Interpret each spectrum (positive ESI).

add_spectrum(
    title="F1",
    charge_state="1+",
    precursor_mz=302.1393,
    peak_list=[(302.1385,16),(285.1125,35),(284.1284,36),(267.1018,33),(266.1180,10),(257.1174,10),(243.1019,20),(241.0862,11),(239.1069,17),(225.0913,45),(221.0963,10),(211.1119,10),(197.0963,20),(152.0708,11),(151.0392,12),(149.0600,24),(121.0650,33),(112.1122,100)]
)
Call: Ion formula C17H20NO4+; adduct and structure open. (p = 0.96). RT = 213 s

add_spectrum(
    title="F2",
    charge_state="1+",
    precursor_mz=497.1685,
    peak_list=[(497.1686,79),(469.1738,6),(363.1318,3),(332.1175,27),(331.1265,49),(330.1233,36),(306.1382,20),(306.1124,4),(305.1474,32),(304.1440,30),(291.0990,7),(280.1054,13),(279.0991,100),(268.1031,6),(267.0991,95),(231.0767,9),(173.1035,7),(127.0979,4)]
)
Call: Likely formula C25H20N8O4 ([M+H]+, ion C25H21N8O4+). (p = 0.96). RT = 207 s.
Possible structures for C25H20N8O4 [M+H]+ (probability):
  Guanitrypmycin B2-2, Nc1nc2[nH]c(C34CC5C(=O)NC(=Cc6ccc(O)cc6)C(=O)N5C3Nc3ccccc34)nc2c(=O)[nH]1 0.10
  Nc1nc2nc(-c3[nH]c4ccccc4c3CC3NC(=O)C(=Cc4ccc(O)cc4)NC3=O)[nH]c2c(=O)[nH]1 0.04
  not listed 0.86

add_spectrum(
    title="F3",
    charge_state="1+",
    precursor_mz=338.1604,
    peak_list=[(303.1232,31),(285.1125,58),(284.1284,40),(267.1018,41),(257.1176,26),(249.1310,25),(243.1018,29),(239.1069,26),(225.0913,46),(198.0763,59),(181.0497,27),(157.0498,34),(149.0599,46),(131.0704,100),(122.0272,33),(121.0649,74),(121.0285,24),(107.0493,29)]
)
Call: Ion formula C17H24NO6+; adduct and structure open. (p = 1.00). RT = 218 s

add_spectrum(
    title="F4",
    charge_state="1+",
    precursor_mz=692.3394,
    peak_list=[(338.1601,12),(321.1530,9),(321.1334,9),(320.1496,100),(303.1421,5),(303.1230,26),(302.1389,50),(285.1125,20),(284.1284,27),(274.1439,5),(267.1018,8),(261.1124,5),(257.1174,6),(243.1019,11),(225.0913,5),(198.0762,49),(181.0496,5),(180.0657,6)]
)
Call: Ion formula C34H50N3O12+; adduct and structure open. This ion alone may not settle the call. (p = 0.92). RT = 198 s

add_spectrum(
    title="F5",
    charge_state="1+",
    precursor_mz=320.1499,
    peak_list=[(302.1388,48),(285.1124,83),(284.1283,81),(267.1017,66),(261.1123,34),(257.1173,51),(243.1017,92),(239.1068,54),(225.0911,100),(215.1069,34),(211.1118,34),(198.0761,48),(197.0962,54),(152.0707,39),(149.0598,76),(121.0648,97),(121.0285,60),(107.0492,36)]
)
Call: Ion formula C17H22NO5+; adduct and structure open. (p = 1.00). RT = 196 s

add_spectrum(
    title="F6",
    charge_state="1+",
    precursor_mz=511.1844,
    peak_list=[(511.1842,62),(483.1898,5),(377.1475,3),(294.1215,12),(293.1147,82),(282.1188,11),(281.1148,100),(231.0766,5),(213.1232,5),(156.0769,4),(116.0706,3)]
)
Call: Fragment formulas: 294.1215 C12H16N5O4+, 293.1147 C15H13N6O+, 281.1148 C14H13N6O+. Likely formula C26H22N8O4 ([M+H]+, ion C26H23N8O4+). (p = 0.97). RT = 211 s.
Possible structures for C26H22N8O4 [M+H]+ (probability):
  Guanitrypmycin A2-1, Cn1c(C23CC4C(=O)NC(=Cc5ccc(O)cc5)C(=O)N4C2Nc2ccccc23)nc2c(=O)[nH]c(N)nc21 0.50
  not listed 0.50

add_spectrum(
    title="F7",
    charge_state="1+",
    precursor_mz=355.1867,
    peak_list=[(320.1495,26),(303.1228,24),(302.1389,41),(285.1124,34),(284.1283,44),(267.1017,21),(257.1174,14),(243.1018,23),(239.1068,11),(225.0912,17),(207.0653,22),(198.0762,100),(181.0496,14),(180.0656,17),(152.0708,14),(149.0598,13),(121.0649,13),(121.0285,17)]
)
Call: Assigned ions: 302.1389 C17H20NO4+, 284.1283 C17H18NO3+, 198.0762 C9H12NO4+. Likely formula C17H23NO6 ([M+NH4]+, ion C17H27N2O6+). (p = 0.97). RT = 196 s

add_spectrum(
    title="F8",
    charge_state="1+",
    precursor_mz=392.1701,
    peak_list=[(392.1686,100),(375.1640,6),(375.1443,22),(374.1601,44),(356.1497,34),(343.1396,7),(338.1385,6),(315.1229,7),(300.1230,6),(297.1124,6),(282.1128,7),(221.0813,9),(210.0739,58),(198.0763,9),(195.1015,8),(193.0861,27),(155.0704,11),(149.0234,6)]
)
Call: Peaks explained: 375.1443 C20H23O7+, 374.1601 C20H24NO6+, 356.1497 C20H22NO5+, 221.0813 C12H13O4+, 193.0861 C11H13O3+, 155.0704 C8H11O3+. Ion formula C20H26NO7+; adduct and structure open. (p = 0.99). RT = 210 s

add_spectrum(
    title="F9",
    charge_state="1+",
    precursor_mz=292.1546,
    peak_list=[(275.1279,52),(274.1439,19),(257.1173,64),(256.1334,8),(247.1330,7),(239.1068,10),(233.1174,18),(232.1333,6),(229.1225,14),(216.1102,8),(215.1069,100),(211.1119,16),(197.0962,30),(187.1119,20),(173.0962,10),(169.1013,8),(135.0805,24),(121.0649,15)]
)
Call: Assigned ions: 275.1279 C16H19O4+, 257.1173 C16H17O3+, 215.1069 C14H15O2+, 197.0962 C14H13O+, 187.1119 C13H15O+, 135.0805 C9H11O+. Ion formula C16H22NO4+; adduct and structure open. (p = 1.00). RT = 182 s

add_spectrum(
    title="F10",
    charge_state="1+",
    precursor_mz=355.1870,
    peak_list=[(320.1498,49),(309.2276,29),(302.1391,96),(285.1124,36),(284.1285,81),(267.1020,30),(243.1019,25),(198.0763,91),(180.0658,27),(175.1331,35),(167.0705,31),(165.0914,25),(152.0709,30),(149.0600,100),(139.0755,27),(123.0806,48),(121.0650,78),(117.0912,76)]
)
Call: Likely formula C17H23NO6 ([M+NH4]+, ion C17H27N2O6+). (p = 0.94). RT = 203 s

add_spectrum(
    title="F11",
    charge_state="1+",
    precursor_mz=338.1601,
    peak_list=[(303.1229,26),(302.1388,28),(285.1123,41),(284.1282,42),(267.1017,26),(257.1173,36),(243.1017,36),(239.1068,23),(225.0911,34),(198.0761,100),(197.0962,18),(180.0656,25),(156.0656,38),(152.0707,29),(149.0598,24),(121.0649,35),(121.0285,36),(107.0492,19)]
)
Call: Ion formula C17H24NO6+; adduct and structure open. (p = 1.00). RT = 195 s

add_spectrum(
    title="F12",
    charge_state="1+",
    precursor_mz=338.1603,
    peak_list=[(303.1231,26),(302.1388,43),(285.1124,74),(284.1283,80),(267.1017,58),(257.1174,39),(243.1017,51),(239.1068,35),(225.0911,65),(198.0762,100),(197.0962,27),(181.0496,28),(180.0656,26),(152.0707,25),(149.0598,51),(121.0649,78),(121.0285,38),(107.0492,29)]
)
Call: Ion formula C17H24NO6+; adduct and structure open. (p = 1.00). RT = 212 s

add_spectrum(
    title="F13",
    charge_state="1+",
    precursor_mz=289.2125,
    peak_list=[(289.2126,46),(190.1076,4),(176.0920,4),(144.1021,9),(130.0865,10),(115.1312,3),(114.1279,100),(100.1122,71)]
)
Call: Ion formula C14H29N2O4+; adduct and structure open. (p = 1.00). RT = 203 s

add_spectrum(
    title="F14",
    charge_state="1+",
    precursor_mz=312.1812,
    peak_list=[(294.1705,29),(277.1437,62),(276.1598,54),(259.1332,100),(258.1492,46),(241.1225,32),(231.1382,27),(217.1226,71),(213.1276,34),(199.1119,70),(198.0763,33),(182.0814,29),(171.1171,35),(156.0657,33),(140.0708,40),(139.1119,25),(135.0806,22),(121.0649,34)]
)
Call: Ion formula C16H26NO5+; adduct and structure open. (p = 1.00). RT = 193 s

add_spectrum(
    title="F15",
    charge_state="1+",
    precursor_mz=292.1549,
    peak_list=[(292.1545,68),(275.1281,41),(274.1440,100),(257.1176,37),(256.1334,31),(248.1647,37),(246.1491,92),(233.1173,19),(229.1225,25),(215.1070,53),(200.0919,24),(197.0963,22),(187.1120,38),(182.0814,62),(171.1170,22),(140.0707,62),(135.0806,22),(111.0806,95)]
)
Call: Ion formula C16H22NO4+; adduct and structure open. (p = 0.99). RT = 217 s

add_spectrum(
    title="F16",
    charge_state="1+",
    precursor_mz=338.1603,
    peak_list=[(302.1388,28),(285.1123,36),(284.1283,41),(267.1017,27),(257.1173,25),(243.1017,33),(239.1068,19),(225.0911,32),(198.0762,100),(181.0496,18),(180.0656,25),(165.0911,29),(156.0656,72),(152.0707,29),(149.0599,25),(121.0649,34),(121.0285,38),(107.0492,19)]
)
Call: Fragment formulas: 198.0762 C9H12NO4+, 156.0656 C7H10NO3+. Ion formula C17H24NO6+; adduct and structure open. (p = 1.00). RT = 201 s

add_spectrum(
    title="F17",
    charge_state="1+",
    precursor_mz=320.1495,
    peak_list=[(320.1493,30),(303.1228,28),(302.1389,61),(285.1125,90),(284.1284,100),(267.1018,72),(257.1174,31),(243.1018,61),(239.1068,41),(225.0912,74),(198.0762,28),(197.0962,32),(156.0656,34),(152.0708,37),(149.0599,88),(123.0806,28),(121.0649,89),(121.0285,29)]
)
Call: Ion formula C17H22NO5+; adduct and structure open. (p = 1.00). RT = 184 s

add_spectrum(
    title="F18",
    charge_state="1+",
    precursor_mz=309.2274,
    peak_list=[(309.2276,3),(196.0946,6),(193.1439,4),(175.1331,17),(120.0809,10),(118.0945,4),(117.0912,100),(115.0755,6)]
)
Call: Likely formula C15H32O6 ([M+H]+, ion C15H33O6+). Class: Organooxygen compounds. (p = 0.97). RT = 211 s.
Possible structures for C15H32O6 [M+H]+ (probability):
  PPG (5), CC(O)COC(C)COC(C)COC(C)COC(C)CO 0.20
  OCCCOCCCOCCCOCCCOCCCO 0.10
  CC(O)COCC(C)OC(C)COCC(C)OC(C)CO 0.08
  CC(O)COC(C)COCC(C)OCC(C)OCC(C)O 0.05
  CC(O)COCC(C)OCC(C)OCC(C)OCC(C)O (in silico) 0.03
  not listed 0.54

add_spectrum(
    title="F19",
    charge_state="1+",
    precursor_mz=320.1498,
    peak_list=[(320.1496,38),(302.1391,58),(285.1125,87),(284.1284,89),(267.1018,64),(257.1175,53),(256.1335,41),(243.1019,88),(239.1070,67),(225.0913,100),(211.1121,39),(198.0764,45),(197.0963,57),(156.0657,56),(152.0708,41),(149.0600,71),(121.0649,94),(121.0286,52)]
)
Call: Ion formula C17H22NO5+; adduct and structure open. (p = 1.00). RT = 201 s

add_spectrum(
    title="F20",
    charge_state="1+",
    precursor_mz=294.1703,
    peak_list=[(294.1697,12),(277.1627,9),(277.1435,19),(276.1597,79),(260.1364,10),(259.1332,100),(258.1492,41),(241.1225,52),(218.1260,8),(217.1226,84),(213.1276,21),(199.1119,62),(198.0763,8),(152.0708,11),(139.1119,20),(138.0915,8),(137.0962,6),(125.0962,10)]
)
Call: Peaks explained: 276.1597 C16H22NO3+, 259.1332 C16H19O3+, 217.1226 C14H17O2+, 199.1119 C14H15O+. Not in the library, but it fragments like Cycloheximide (CC1CC(C)C(=O)C(C(O)CC2CC(=O)N=C(O)C2)C1) offset by +12.0000 = +C. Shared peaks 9, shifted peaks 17. Ion C16H24NO4+, neutral C16H23NO4. The scaffold is a hypothesis. RT = 211 s

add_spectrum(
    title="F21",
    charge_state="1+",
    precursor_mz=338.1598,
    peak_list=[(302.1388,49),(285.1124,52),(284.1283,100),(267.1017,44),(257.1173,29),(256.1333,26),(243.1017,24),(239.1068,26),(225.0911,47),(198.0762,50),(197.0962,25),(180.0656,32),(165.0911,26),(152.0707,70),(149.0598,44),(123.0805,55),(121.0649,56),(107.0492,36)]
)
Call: Ion formula C17H24NO6+; adduct and structure open. (p = 1.00). RT = 190 s

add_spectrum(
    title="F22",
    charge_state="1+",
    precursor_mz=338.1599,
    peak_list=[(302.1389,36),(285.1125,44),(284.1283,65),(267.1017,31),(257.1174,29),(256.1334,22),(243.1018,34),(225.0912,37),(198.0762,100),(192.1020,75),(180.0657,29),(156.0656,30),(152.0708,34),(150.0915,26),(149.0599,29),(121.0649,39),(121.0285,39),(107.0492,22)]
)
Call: Ion formula C17H24NO6+; adduct and structure open. (p = 1.00). RT = 207 s

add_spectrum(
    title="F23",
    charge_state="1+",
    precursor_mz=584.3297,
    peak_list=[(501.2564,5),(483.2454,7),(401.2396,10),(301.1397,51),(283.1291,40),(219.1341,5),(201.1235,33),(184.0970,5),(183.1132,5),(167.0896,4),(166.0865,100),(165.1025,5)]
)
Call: Assigned ions: 301.1397 C13H21N2O6+, 166.0865 C9H12NO2+. Ion formula C27H46N5O9+; adduct and structure open. (p = 0.97). RT = 207 s

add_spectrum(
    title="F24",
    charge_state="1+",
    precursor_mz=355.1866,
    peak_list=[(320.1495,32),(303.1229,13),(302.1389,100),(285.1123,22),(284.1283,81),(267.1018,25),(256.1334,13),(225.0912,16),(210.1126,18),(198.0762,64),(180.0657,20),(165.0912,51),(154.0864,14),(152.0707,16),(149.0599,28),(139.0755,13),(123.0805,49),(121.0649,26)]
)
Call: Likely formula C17H23NO6 ([M+NH4]+, ion C17H27N2O6+). (p = 0.96). RT = 191 s

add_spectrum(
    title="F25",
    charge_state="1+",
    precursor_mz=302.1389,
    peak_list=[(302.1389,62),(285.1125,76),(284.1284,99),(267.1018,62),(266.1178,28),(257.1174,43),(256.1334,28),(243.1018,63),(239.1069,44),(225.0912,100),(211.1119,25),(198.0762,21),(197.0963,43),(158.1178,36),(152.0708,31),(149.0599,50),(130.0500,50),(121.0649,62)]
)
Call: Fragment formulas: 284.1284 C17H18NO3+, 225.0912 C15H13O2+. Ion formula C17H20NO4+; adduct and structure open. (p = 1.00). RT = 198 s

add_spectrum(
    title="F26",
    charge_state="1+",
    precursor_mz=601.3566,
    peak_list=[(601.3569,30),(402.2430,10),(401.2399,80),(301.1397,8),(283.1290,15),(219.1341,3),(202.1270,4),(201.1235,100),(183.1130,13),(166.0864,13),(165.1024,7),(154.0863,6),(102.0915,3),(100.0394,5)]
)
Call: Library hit: deferrioxamine E; C27H48N6O9; [M+H]+; O=C1CCC(=O)N(O)CCCCCNC(=O)CCC(=O)N(O)CCCCCNC(=O)CCC(=O)N(O)CCCCCN1. Belongs to Phenylpropanoids and polyketides / Macrolactams. RT = 188 s

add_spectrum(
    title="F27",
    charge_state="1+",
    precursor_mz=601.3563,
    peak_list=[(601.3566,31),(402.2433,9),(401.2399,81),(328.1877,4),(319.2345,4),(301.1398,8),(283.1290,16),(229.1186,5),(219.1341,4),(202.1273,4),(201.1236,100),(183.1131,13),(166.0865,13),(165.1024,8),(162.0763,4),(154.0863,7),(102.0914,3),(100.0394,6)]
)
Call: Assigned ions: 401.2399 C18H33N4O6+, 201.1236 C9H17N2O3+, 166.0865 C9H12NO2+. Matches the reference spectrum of deferrioxamine E. Formula C27H48N6O9, ion [M+H]+, structure O=C1CCC(=O)N(O)CCCCCNC(=O)CCC(=O)N(O)CCCCCNC(=O)CCC(=O)N(O)CCCCCN1. Class: Phenylpropanoids and polyketides / Macrolactams. RT = 194 s

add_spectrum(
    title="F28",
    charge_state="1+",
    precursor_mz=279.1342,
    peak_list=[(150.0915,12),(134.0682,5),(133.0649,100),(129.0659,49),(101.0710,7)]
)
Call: Fragments: 150.0915 C9H12NO+, 133.0649 C9H9O+, 129.0659 C5H9N2O2+, 101.0710 C4H9N2O+. Ion formula C14H19N2O4+; adduct and structure open. Class: Carboxylic acids and derivatives. (p = 0.99). RT = 189 s

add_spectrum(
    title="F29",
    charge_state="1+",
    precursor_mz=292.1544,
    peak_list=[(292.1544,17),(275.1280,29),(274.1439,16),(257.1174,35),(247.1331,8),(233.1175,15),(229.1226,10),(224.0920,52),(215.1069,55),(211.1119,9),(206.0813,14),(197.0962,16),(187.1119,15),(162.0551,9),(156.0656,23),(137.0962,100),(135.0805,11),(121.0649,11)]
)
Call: Ion formula C16H22NO4+; adduct and structure open. (p = 1.00). RT = 188 s

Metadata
Organism or sample type: Streptomyces sp.
MS platform: Q Exactive
Study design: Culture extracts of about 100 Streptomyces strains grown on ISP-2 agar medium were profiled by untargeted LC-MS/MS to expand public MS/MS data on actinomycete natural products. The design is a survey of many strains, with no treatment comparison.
Run details: medium: ISP-2 agar; time: 14 days; material: culture extract; extract: methanol; method: C18 reversed phase, positive mode DDA, Q Exactive
Project: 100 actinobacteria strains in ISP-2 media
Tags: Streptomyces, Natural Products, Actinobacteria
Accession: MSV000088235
